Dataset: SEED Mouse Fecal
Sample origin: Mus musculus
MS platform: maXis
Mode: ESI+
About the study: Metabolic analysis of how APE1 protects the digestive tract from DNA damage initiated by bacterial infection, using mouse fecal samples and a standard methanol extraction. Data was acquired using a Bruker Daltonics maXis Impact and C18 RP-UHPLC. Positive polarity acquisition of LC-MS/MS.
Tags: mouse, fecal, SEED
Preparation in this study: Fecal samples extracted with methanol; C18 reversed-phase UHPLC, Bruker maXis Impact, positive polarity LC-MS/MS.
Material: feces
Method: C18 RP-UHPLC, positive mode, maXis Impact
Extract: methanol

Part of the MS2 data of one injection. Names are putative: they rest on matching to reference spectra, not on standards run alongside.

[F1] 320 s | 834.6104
337.2531, 4 [C24H33O+]; 355.2641, 100 [C24H35O2+]; 356.2682, 27; 373.2744, 98 [C24H37O3+]; 374.2779, 25; 391.2850, 9 [C24H39O4+]; 426.3222, 29 [C24H44NO5+]; 427.3253, 8; 431.2776, 42; 432.2813, 4
Which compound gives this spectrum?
Composition C48H84NO10+; not identified further. Class: Steroids and steroid derivatives.

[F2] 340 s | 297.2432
81.0704, 68 [C6H9+]; 91.0555, 34 [C7H7+]; 93.0703, 44 [C7H9+]; 95.0864, 100 [C7H11+]; 107.0861, 38 [C8H11+]; 109.1016, 64 [C8H13+]; 119.0861, 43 [C9H11+]; 121.1019, 53 [C9H13+]; 135.1168, 47 [C10H15+]; 151.1114, 36 [C10H15O+]
Which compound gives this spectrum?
Composition C18H33O3+; not identified further.

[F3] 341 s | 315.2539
81.0706, 82 [C6H9+]; 93.0702, 40 [C7H9+]; 95.0863, 100 [C7H11+]; 107.0862, 39 [C8H11+]; 109.1019, 64 [C8H13+]; 119.0866, 28 [C9H11+]; 121.1018, 46 [C9H13+]; 133.1017, 31 [C10H13+]; 135.1174, 45 [C10H15+]; 147.1170, 29 [C11H15+]
Annotation?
Ion C18H35O4+, likely [M+H]+ of C18H34O4; structure open.
Structure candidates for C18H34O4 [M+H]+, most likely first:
  18-hydroxy-(9,10)-epoxy-octadecanoate, O=C(O)CCCCCCCC1OC1CCCCCCCCO (0.11)
  none of these (0.89)

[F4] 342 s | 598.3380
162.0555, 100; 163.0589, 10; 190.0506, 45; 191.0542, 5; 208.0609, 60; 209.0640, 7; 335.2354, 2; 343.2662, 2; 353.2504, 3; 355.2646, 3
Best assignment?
Unassigned.

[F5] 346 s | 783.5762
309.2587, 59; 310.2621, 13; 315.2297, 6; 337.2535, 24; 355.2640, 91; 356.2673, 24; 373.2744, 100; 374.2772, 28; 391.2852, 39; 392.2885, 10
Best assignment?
No confident match or formula.

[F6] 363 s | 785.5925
195.1385, 3; 215.1801, 3; 243.2114, 3; 321.2582, 3; 339.2688, 11 [C24H35O+]; 340.2722, 3; 357.2797, 100 [C24H37O2+]; 358.2827, 36; 359.2855, 4; 375.2896, 4 [C24H39O3+]
Which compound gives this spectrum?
Composition C48H81O8+; not identified further. Class: Steroids and steroid derivatives.

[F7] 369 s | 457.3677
147.1178, 40 [C11H15+]; 149.0968, 46 [C10H13O+]; 159.1177, 41 [C12H15+]; 161.1317, 40; 173.1326, 58 [C13H17+]; 185.1329, 100 [C14H17+]; 187.1482, 35 [C14H19+]; 191.1418, 35; 201.1634, 55; 421.3435, 47
Annotation?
Composition C30H49O3+; not identified further.

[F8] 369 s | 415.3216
95.0867, 27 [C7H11+]; 119.0866, 30 [C9H11+]; 145.1013, 41 [C11H13+]; 147.1175, 28 [C11H15+]; 159.1173, 41 [C12H15+]; 213.1634, 25; 227.1792, 34 [C17H23+]; 397.3099, 100 [C27H41O2+ (H2O lost)]; 398.3156, 39; 413.2654, 24
Best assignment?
Composition C27H43O3+; not identified further. Class: Steroids and steroid derivatives.

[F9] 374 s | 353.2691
81.0703, 50 [C6H9+]; 93.0701, 53 [C7H9+]; 95.0862, 61 [C7H11+]; 107.0855, 79 [C8H11+]; 121.1014, 57 [C9H13+]; 131.0856, 53 [C10H11+]; 135.1177, 59 [C10H15+]; 163.1479, 52 [C12H19+]; 173.1326, 50 [C13H17+]; 261.2213, 100 [C18H29O+ (C3H8O3 lost)]
Which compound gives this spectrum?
Ion C21H37O4+, likely [M+H]+ of C21H36O4; structure open. Class: Fatty Acyls.

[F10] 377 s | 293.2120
91.0553, 4 [C7H7+]; 95.0500, 11 [C6H7O+]; 121.0655, 8 [C8H9O+]; 123.0809, 4 [C8H11O+]; 149.0963, 5 [C10H13O+]; 149.1321, 3 [C11H17+]; 151.1119, 19 [C10H15O+]; 152.1149, 3; 165.1268, 4; 293.2117, 100 [C18H29O3+ precursor]
Best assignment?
Composition C18H29O3+; not identified further.

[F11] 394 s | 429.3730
123.0819, 11; 135.0808, 11 [C9H11O+]; 135.1168, 10 [C10H15+]; 145.0626, 10; 149.0964, 100 [C10H13O+]; 150.0987, 13; 175.1091, 12; 189.1280, 40 [C13H17O+]; 203.1451, 10; 335.1872, 9
Annotation?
Composition C29H49O2+; not identified further.

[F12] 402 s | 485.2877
85.1020, 2; 95.0863, 4; 98.9846, 7; 155.0105, 11 [C3H8O5P+]; 173.0209, 7 [C3H10O6P+]; 239.2371, 4 [C16H31O+]; 257.2444, 2; 313.2745, 100 [C19H37O3+]; 314.2775, 22; 315.2825, 3
What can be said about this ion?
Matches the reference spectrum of LPG 16:0: C22H45O9P, ion [M+H]+. (lysophosphatidylglycerol)
